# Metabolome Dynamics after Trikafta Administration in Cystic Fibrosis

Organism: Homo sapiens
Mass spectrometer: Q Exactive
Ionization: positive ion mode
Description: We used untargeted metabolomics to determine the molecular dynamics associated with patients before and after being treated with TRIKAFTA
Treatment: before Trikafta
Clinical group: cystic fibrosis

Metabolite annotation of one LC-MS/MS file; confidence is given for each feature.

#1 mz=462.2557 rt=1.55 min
weak	60.0446 [C2H6NO+], 63.8923, 72.0806 [C4H10N+], 84.0445 [C4H6NO+], 86.0967 [C5H12N+], 88.0395 [C3H6NO2+], 130.0499 [C5H8NO3+], 166.0862 [C9H12NO2+], 216.1309, 246.0846, 272.9194, 347.2285 [C15H31N4O5+], 350.7328, 353.8994
medium	260.1972 [C12H26N3O3+]
strong	462.2563 [C19H36N5O8+ (precursor)]
very strong	84.0808 [C5H10N+], 129.1024 [C6H13N2O+]
ID: Likely formula C19H35N5O8 ([M+H]+, ion C19H36N5O8+). Likely class: Polypeptides.
Chance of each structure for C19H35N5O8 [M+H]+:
- CC(C)CC(NC(=O)C(CCCCN)NC(=O)C(CO)NC(=O)C(N)CC(=O)O)C(=O)O (in silico), p=14%
- CCC(C)C(NC(=O)C(CCCCN)NC(=O)C(CO)NC(=O)C(N)CC(=O)O)C(=O)O (in silico), p=7%
- not listed, p=79%

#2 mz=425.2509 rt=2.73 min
weak	66.9303, 72.0805 [C4H10N+], 83.0600 [C4H7N2+], 84.0809 [C5H10N+], 128.1357, 138.0660 [C6H8N3O+], 164.0817 [C8H10N3O+], 223.0635, 315.8939, 352.3059, 365.0814, 407.2382
medium	136.0867 [C7H10N3+], 181.1088 [C8H13N4O+], 290.1613 [C14H20N5O2+], 308.1713 [C14H22N5O3+], 425.2505 [C19H33N6O5+ (precursor)]
strong	209.1031 [C9H13N4O2+]
very strong	110.0713 [C5H8N3+]
ID: Likely formula C19H32N6O5 ([M+H]+, ion C19H33N6O5+). Likely class: Polypeptides.
Chance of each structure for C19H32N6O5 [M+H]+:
- CC(NC(=O)C(N)Cc1cnc[nH]1)C(=O)NC(C(=O)NC(C(=O)O)C(C)C)C(C)C (in silico), p=21%
- not listed, p=79%

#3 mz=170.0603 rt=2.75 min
weak	60.8881, 71.9040, 93.0573, 95.0821
medium	115.0541 [C9H7+ (loss of C2HNO)], 142.0652 [C10H8N+ (loss of CO)]
very strong	170.0601 [C11H8NO+ (precursor)]
ID: Composition C11H8NO+; not identified further.
Chance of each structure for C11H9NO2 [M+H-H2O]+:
- Indoleacrylic acid, O=C(O)C=Cc1c[nH]c2ccccc12, p=26%
- 3-amino-2-naphthoic acid, Nc1cc2ccccc2cc1C(=O)O, p=5%
- not listed, p=69%

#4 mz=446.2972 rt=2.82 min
weak	64.0321, 74.0610 [C3H8NO+], 102.0550 [C4H8NO2+], 116.9561, 128.1065 [C7H14NO+], 185.1623, 280.2971, 283.9143
medium	55.0544 [C4H7+], 60.0446 [C2H6NO+], 70.0652 [C4H8N+], 87.0551 [C3H7N2O+], 130.0863 [C6H12NO2+], 147.1126 [C6H15N2O2+], 201.1228 [C9H17N2O3+], 246.1814 [C11H24N3O3+]
strong	72.0808 [C4H10N+], 84.0807 [C5H10N+], 86.0965 [C5H12N+], 129.1021 [C6H13N2O+], 173.1284 [C8H17N2O2+]
very strong	446.2969 [C20H40N5O6+ (precursor)]
ID: Likely formula C20H39N5O6 ([M+H]+, ion C20H40N5O6+). Likely class: Polypeptides.
Chance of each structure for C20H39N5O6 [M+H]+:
- CC(C)CC(NC(=O)C(N)CO)C(=O)NC(C(=O)NC(CCCCN)C(=O)O)C(C)C (in silico), p=14%
- CCC(C)C(NC(=O)C(N)CO)C(=O)NC(C(=O)NC(CCCCN)C(=O)O)C(C)C (in silico), p=6%
- not listed, p=80%

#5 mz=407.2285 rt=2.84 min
weak	72.0806, 74.0600 [C3H8NO+], 84.0444, 84.0807 [C5H10N+], 120.0809, 167.1183, 201.1227 [C9H17N2O3+], 240.1659, 240.2583, 397.6944
medium	116.0707 [C5H10NO2+], 126.0549 [C6H8NO2+], 195.1129 [C10H15N2O2+], 310.1762 [C15H24N3O4+ (loss of C5H7NO)]
strong	98.0601 [C5H8NO+], 213.1232 [C10H17N2O3+], 407.2278 [C20H31N4O5+ (precursor)]
very strong	70.0652 [C4H8N+]
ID: Likely formula C20H30N4O5 ([M+H]+, ion C20H31N4O5+).
Chance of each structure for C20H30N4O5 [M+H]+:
- O=C(O)C1CCCN1C(=O)C1CCCN1C(=O)C1CCCN1C(=O)C1CCCN1 (in silico), p=22%
- O=C(OC(=O)C1CCCN1C(=O)C1CCCN1)C1CCCN1C(=O)C1CCCN1, p=4%
- not listed, p=74%

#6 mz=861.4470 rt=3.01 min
weak	75.0049, 114.0656 [C4H8N3O+], 115.0870 [C5H11N2O+], 150.0218, 217.1591 [C15H21O+], 227.1015, 341.1831, 501.1716, 818.4393 [C38H60N9O11+ (loss of HNCO)], 844.4146
medium	84.0808 [C5H10N+], 129.1023 [C6H13N2O+], 141.1020 [C7H13N2O+], 169.0976 [C8H13N2O2+]
strong	861.4471 [C39H61N10O12+ (precursor)]
very strong	70.0652 [C4H8N+]
ID: Likely formula C39H60N10O12 ([M+H]+, ion C39H61N10O12+).

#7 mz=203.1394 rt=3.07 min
weak	55.0545, 171.1123, 203.1389 [C9H19N2O3+ (precursor)]
medium	143.1180 [C7H15N2O+ (loss of C2H4O2)]
very strong	72.0808 [C4H10N+], 132.1019 [C6H14NO2+ (loss of C3H5NO)]
ID: Composition C9H19N2O3+; not identified further. Likely class: Carboxylic acids and derivatives.

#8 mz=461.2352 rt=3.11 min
weak	84.0443 [C4H6NO+], 102.0549 [C4H8NO2+], 127.0866 [C6H11N2O+], 229.1181 [C10H17N2O4+]
medium	72.0807 [C4H10N+], 84.0809 [C5H10N+], 88.0391 [C3H6NO2+], 114.0549 [C5H8NO2+], 129.1022 [C6H13N2O+], 132.1019 [C6H14NO2+], 172.1080 [C7H14N3O2+], 198.0865 [C8H12N3O3+], 201.1234 [C9H17N2O3+], 215.1139 [C8H15N4O3+], 247.1290 [C10H19N2O5+], 313.1131 [C12H17N4O6+], 330.1394, 444.2102 [C18H30N5O8+ (loss of NH3)]
strong	86.0964 [C5H12N+], 113.0708 [C5H9N2O+], 115.0865 [C5H11N2O+]
very strong	70.0652 [C4H8N+]
ID: Likely formula C18H32N6O8 ([M+H]+, ion C18H33N6O8+). Likely class: Carboxylic acids and derivatives.

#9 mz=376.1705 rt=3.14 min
weak	56.0498 [C3H6N+], 84.0807 [C5H10N+], 136.0392 [C7H6NO2+], 136.0758 [C8H10NO+], 154.0493 [C7H8NO3+], 227.0664 [C9H11N2O5+]
medium	70.0287 [C3H4NO+], 85.0283 [C4H5O2+], 98.0236 [C4H4NO2+], 139.0500 [C6H7N2O2+], 157.0604 [C6H9N2O3+], 172.0603 [C7H10NO4+], 199.0708 [C8H11N2O4+]
strong	70.0652 [C4H8N+], 88.0393 [C3H6NO2+], 102.0550 [C4H8NO2+], 132.1019 [C6H14NO2+], 181.0605 [C8H9N2O3+]
very strong	84.0444 [C4H6NO+], 86.0964 [C5H12N+], 217.0818 [C8H13N2O5+], 245.0765 [C9H13N2O6+]
ID: Likely formula C15H25N3O8 ([M+H]+, ion C15H26N3O8+). Likely class: Polypeptides.
Chance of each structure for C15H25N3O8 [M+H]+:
- Asp-Glu-Leu, CC(C)CC(NC(=O)C(CCC(=O)O)NC(=O)C(N)CC(=O)O)C(=O)O, p=10%
- Asp-Glu-Ile, CCC(C)C(NC(=O)C(CCC(=O)O)NC(=O)C(N)CC(=O)O)C(=O)O, p=7%
- Glu-Asp-Ile, CCC(C)C(NC(=O)C(CC(=O)O)NC(=O)C(N)CCC(=O)O)C(=O)O, p=4%
- not listed, p=79%

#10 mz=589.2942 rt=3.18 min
weak	70.0287 [C3H4NO+], 132.1017 [C6H14NO2+], 189.1236 [C8H17N2O3+], 240.1338 [C11H18N3O3+], 440.1920
medium	84.0807 [C5H10N+], 87.0552 [C3H7N2O+], 102.0551 [C4H8NO2+], 113.0710 [C5H9N2O+], 114.0549 [C5H8NO2+], 127.0503 [C5H7N2O2+], 129.1021 [C6H13N2O+], 172.0715 [C6H10N3O3+], 226.1196 [C10H16N3O3+], 252.0980 [C11H14N3O4+], 269.1226 [C10H21O8+], 287.1352 [C11H19N4O5+], 303.1667
strong	84.0444 [C4H6NO+], 86.0964 [C5H12N+], 115.0865 [C5H11N2O+]
very strong	70.0652 [C4H8N+]
ID: Likely formula C23H40N8O10 ([M+H]+, ion C23H41N8O10+).

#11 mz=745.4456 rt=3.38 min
weak	56.0497, 101.1072, 115.0868, 130.8312, 141.1019 [C7H13N2O+], 155.0830, 156.1015, 195.1129, 205.0972, 240.1341 [C11H18N3O3+], 252.1688, 258.1455, 286.1406, 486.2568 [C21H36N5O8+], 614.3497 [C27H48N7O9+]
medium	84.0444 [C4H6NO+], 86.0964 [C5H12N+], 201.1239 [C9H17N2O3+]
strong	70.0652 [C4H8N+]
very strong	84.0808 [C5H10N+], 129.1023 [C6H13N2O+], 745.4447 [C33H61N8O11+ (precursor)]
ID: Likely formula C33H60N8O11 ([M+H]+, ion C33H61N8O11+). Likely class: Polypeptides.

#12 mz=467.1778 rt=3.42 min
weak	70.0288 [C3H4NO+], 72.0808 [C4H10N+], 86.0964 [C5H12N+], 99.0553 [C4H7N2O+], 127.0503 [C5H7N2O2+], 139.0498 [C6H7N2O2+], 199.0710 [C8H11N2O4+], 230.0769 [C8H12N3O5+], 245.0780, 284.0871 [C11H14N3O6+]
medium	70.0652 [C4H8N+], 84.0444 [C4H6NO+], 84.0808 [C5H10N+], 88.0393 [C3H6NO2+], 102.0550 [C4H8NO2+], 177.1027 [C10H13N2O+], 181.0606 [C8H9N2O3+], 223.1073 [C11H15N2O3+], 227.0663 [C9H11N2O5+], 385.1499
strong	166.0862 [C9H12NO2+]
very strong	120.0808 [C8H10N+]
ID: Likely formula C20H26N4O9 ([M+H]+, ion C20H27N4O9+).
Chance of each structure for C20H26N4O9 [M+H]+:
- NC(CCC(=O)O)C(=O)NC(CC(=O)O)C(=O)NCC(=O)NC(Cc1ccccc1)C(=O)O (in silico), p=23%
- not listed, p=77%

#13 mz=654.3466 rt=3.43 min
weak	56.0497 [C3H6N+], 86.0963 [C5H12N+], 102.0551 [C4H8NO2+], 110.0967 [C7H12N+], 120.0807 [C8H10N+], 139.0866 [C7H11N2O+], 141.1024 [C7H13N2O+], 155.1180 [C8H15N2O+], 165.1022 [C9H13N2O+], 169.0973 [C8H13N2O2+], 182.1297 [C9H16N3O+], 195.0757 [C9H11N2O3+], 240.1343 [C11H18N3O3+], 422.2039 [C19H28N5O6+]
medium	72.0808 [C4H10N+], 84.0445 [C4H6NO+], 215.1387 [C10H19N2O3+]
strong	440.2137 [C19H30N5O7+], 654.3458 [C29H48N7O10+ (precursor)]
very strong	70.0652 [C4H8N+], 84.0808 [C5H10N+], 129.1023 [C6H13N2O+]
ID: Likely formula C29H47N7O10 ([M+H]+, ion C29H48N7O10+). Likely class: Polypeptides.
Chance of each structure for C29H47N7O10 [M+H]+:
- CC(NC(=O)C(CCCCN)NC(=O)C(CCC(=O)O)NC(=O)C1CCC(=O)N1)C(=O)N1CCCC1C(=O)NC(C(=O)O)C(C)C (in silico), p=19%
- not listed, p=81%

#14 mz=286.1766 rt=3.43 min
weak	86.0964
medium	229.1544 [C11H21N2O3+ (loss of C2H3NO)], 286.1760 [C13H24N3O4+ (precursor)]
strong	127.0866 [C6H11N2O+], 155.0814 [C7H11N2O2+]
very strong	70.0652 [C4H8N+]
ID: Likely formula C13H23N3O4 ([M+H]+, ion C13H24N3O4+).
Chance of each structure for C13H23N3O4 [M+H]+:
- Gly-Pro-Ile, CCC(C)C(NC(=O)C1CCCN1C(=O)CN)C(=O)O, p=16%
- Gly-Pro-Leu, CC(C)CC(NC(=O)C1CCCN1C(=O)CN)C(=O)O, p=10%
- not listed, p=74%

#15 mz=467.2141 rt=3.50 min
weak	72.0808 [C4H10N+], 140.0703 [C7H10NO2+]
medium	56.0498 [C3H6N+], 58.0654 [C3H8N+], 84.0807 [C5H10N+], 86.0963 [C5H12N+], 88.0392 [C3H6NO2+], 155.0816 [C7H11N2O2+], 185.0559 [C7H9N2O4+], 231.0605 [C8H11N2O6+], 302.1327, 449.2034 [C21H29N4O7+ (loss of H2O)]
strong	70.0652 [C4H8N+], 84.0444 [C4H6NO+], 120.0809 [C8H10N+], 166.0862 [C9H12NO2+], 173.0919 [C7H13N2O3+], 201.0869 [C8H13N2O4+], 249.1230 [C13H17N2O3+]
very strong	74.0600 [C3H8NO+], 102.0550 [C4H8NO2+], 267.1338 [C13H19N2O4+]
ID: Likely formula C21H30N4O8 ([M+H]+, ion C21H31N4O8+).
Chance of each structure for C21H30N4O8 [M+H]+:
- CC(N)C(=O)NC(CCC(=O)O)C(=O)NC(C(=O)NC(Cc1ccccc1)C(=O)O)C(C)O, p=46%
- not listed, p=54%

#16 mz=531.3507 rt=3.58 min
weak	56.0497 [C3H6N+], 74.0600 [C3H8NO+], 84.0445 [C4H6NO+], 101.1074 [C5H13N2+], 120.0807 [C8H10N+], 131.0815, 132.1018 [C6H14NO2+], 143.1179 [C7H15N2O+], 159.0770 [C6H11N2O3+], 189.1237 [C8H17N2O3+], 197.1652 [C11H21N2O+], 242.1860 [C12H24N3O2+], 263.1387, 290.1714 [C12H24N3O5+], 513.3361
medium	72.0808 [C4H10N+], 110.0714 [C5H8N3+]
strong	70.0652 [C4H8N+], 86.0964 [C5H12N+], 129.1023 [C6H13N2O+]
very strong	84.0808 [C5H10N+], 531.3499 [C24H47N6O7+ (precursor)]
ID: Likely formula C24H46N6O7 ([M+H]+, ion C24H47N6O7+).
Chance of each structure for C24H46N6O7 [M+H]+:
- CC(C)CC(NC(=O)CNC(=O)C(NC(=O)C(CC(C)C)NC(=O)C(N)CCCCN)C(C)O)C(=O)O (in silico), p=7%
- CCC(C)C(NC(=O)CNC(=O)C(NC(=O)C(CC(C)C)NC(=O)C(N)CCCCN)C(C)O)C(=O)O (in silico), p=3%
- not listed, p=90%

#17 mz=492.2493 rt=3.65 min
weak	69.0335 [C4H5O+], 69.0701 [C5H9+], 84.0808 [C5H10N+], 120.0807 [C8H10N+], 129.0659 [C5H9N2O2+], 129.1025 [C6H13N2O+], 140.0708 [C7H10NO2+], 150.0575 [C5H12NO2S+], 197.1284, 202.1201, 212.1027 [C9H14N3O3+]
medium	56.0498 [C3H6N+], 70.0653 [C4H8N+], 84.0444 [C4H6NO+], 101.0710 [C4H9N2O+], 195.0763 [C9H11N2O3+], 263.1422, 343.1968 [C15H27N4O5+]
strong	86.0964 [C5H12N+]
very strong	74.0601 [C3H8NO+], 119.0817 [C4H11N2O2+], 230.1135 [C9H16N3O4+]
ID: Likely formula C20H37N5O7S ([M+H]+, ion C20H38N5O7S+).
Chance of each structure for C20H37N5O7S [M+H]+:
- CSCCC(NC(=O)C(CC(C)C)NC(=O)C(CCC(N)=O)NC(=O)C(N)C(C)O)C(=O)O (in silico), p=11%
- CCC(C)C(NC(=O)C(CCC(N)=O)NC(=O)C(N)C(C)O)C(=O)NC(CCSC)C(=O)O (in silico), p=7%
- not listed, p=82%

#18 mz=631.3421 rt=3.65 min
weak	84.0809 [C5H10N+], 86.0963 [C5H12N+], 102.0550 [C4H8NO2+], 118.0859 [C5H12NO2+], 129.1022 [C6H13N2O+], 136.0757 [C8H10NO+], 183.1127 [C9H15N2O2+], 287.1338 [C10H23O9+], 497.2348 [C21H33N6O8+]
medium	72.0809 [C4H10N+], 84.0443 [C4H6NO+], 101.0710 [C4H9N2O+], 114.0550 [C5H8NO2+], 158.0925 [C6H12N3O2+], 252.0977 [C11H14N3O4+], 269.1241, 398.1664 [C16H24N5O7+], 415.1927 [C16H27N6O7+], 514.2621 [C21H36N7O8+]
strong	113.0709 [C5H9N2O+], 115.0866 [C5H11N2O+]
very strong	70.0652 [C4H8N+]
ID: Likely formula C26H46N8O10 ([M+H]+, ion C26H47N8O10+).
Chance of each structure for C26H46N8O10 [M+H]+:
- CC(=O)NC(CO)C(=O)NC(CCCNC(N)=O)C(=O)NC(CCC(N)=O)C(=O)NC(C(=O)NC(C(=O)O)C(C)C)C(C)C (in silico), p=17%
- not listed, p=83%

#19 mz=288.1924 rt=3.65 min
weak	104.0704 [C4H10NO2+], 118.0867, 129.1021, 143.1182 [C7H15N2O+], 171.1125 [C8H15N2O2+], 217.1547 [C10H21N2O3+ (loss of C3H5NO)]
medium	72.0809 [C4H10N+], 185.1284 [C9H17N2O2+]
strong	157.1336 [C8H17N2O+]
very strong	86.0964 [C5H12N+]
ID: Likely formula C13H25N3O4 ([M+H]+, ion C13H26N3O4+).

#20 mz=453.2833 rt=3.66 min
weak	72.0809 [C4H10N+], 83.0604 [C4H7N2+], 84.0807 [C5H10N+], 93.0444 [C5H5N2+], 95.0603 [C5H7N2+], 116.9938, 120.0808 [C8H10N+], 129.1021 [C6H13N2O+], 131.9612, 138.0667 [C6H8N3O+], 166.0613 [C7H8N3O2+], 304.1771 [C15H22N5O2+], 322.1878 [C15H24N5O3+], 435.2694
medium	70.0652 [C4H8N+], 86.0962 [C5H12N+], 136.0871 [C7H10N3+], 181.1083 [C8H13N4O+], 453.2831 [C21H37N6O5+ (precursor)]
strong	209.1032 [C9H13N4O2+]
very strong	110.0713 [C5H8N3+]
ID: Likely formula C21H36N6O5 ([M+H]+, ion C21H37N6O5+).

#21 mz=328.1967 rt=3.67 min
weak	55.0182 [C3H3O+], 73.0284 [C3H5O2+], 117.0543, 133.0858 [C6H13O3+], 183.1490, 195.1226 [C8H19O5+], 205.1072, 211.1442, 215.1600, 311.1703 [C13H27O8+ (loss of NH3)]
medium	86.0964, 89.0598 [C4H9O2+], 161.0808 [C7H13O4+]
strong	70.0652, 215.1390
very strong	99.0441 [C5H7O2+]
ID: Composition C13H30NO8+; not identified further.

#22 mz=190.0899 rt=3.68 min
weak	55.0180 [C3H3O+], 61.0109 [C2H5S+], 85.0106 [C4H5S+], 88.0392, 99.0265, 102.0372 [C4H8NS+ (loss of C4H8O2)], 127.0574 [C7H11S+ (loss of CH5NO2)], 134.0269
medium	67.0543 [C5H7+], 69.0699 [C5H9+], 76.0215 [C2H6NS+], 88.0216 [C3H6NS+], 105.0005 [C3H5O2S+ (loss of C5H11N)], 144.0842 [C7H14NS+ (loss of CH2O2)]
strong	86.9899 [C3H3OS+], 101.0419 [C5H9S+ (loss of C3H7NO2)], 190.0895 [C8H16NO2S+ (precursor)]
very strong	58.9952 [C2H3S+], 86.0964 [C5H12N+], 173.0632 [C8H13O2S+ (loss of NH3)]
ID: Likely formula C8H15NO2S ([M+H]+, ion C8H16NO2S+). Likely class: Carboxylic acids and derivatives.
Chance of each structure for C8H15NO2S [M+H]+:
- 2-(2-methylpropyl)-1,3-thiazolidine-4-carboxylic acid, CC(C)CC1NC(C(=O)O)CS1, p=35%
- 2-butyl-1,3-thiazolidine-4-carboxylic acid, CCCCC1NC(C(=O)O)CS1, p=17%
- 2-butan-2-yl-1,3-thiazolidine-4-carboxylic acid, CCC(C)C1NC(C(=O)O)CS1, p=3%
- not listed, p=45%

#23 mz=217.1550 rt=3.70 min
weak	69.0699 [C5H9+], 217.1541 [C10H21N2O3+ (precursor)]
medium	157.1336 [C8H17N2O+ (loss of C2H4O2)]
very strong	86.0964 [C5H12N+], 146.1176 [C7H16NO2+ (loss of C3H5NO)]
ID: Likely formula C10H20N2O3 ([M+H]+, ion C10H21N2O3+).

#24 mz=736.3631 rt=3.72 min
weak	216.0985, 554.2579
medium	84.0442 [C4H6NO+], 84.0808 [C5H10N+], 87.0554 [C3H7N2O+], 102.0549 [C4H8NO2+], 110.0714 [C5H8N3+], 113.0709 [C5H9N2O+], 115.0868 [C5H11N2O+], 120.0805 [C8H10N+], 127.0502 [C5H7N2O2+], 129.1021 [C6H13N2O+], 155.0453 [C6H7N2O3+], 172.0720 [C6H10N3O3+], 244.0918 [C7H12N6O4+•], 414.1976, 528.2776 [C22H38N7O8+], 693.3563 [C31H49N8O10+ (loss of HNCO)], 719.3339 [C32H47N8O11+ (loss of NH3)]
strong	736.3590 [C32H50N9O11+ (precursor)]
very strong	70.0652 [C4H8N+], 86.0964 [C5H12N+]
ID: Likely formula C32H49N9O11 ([M+H]+, ion C32H50N9O11+).

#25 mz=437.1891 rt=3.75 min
weak	110.0714 [C5H8N3+], 113.0709 [C5H9N2O+], 129.1022 [C6H13N2O+], 136.0755 [C8H10NO+], 173.1283 [C8H17N2O2+], 237.1230 [C12H17N2O3+], 288.1368 [C12H22N3O3S+], 306.1481 [C12H24N3O4S+]
medium	56.0497 [C3H6N+], 57.0702 [C4H9+], 61.0109 [C2H5S+], 70.0651 [C4H8N+], 84.0809 [C5H10N+], 110.0964 [C7H12N+], 120.0807 [C8H10N+], 150.0587 [C5H12NO2S+], 207.0797
strong	72.0808 [C4H10N+], 104.0529 [C4H10NS+], 231.1161 [C10H19N2O2S+]
very strong	158.0998 [C8H16NS+], 203.1212 [C9H19N2OS+]
ID: Likely formula C17H32N4O5S2 ([M+H]+, ion C17H33N4O5S2+). Likely class: Polypeptides.
Chance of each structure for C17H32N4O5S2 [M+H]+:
- CSCCC(N)C(=O)NC(C(=O)NCC(=O)NC(CCSC)C(=O)O)C(C)C (in silico), p=23%
- not listed, p=77%
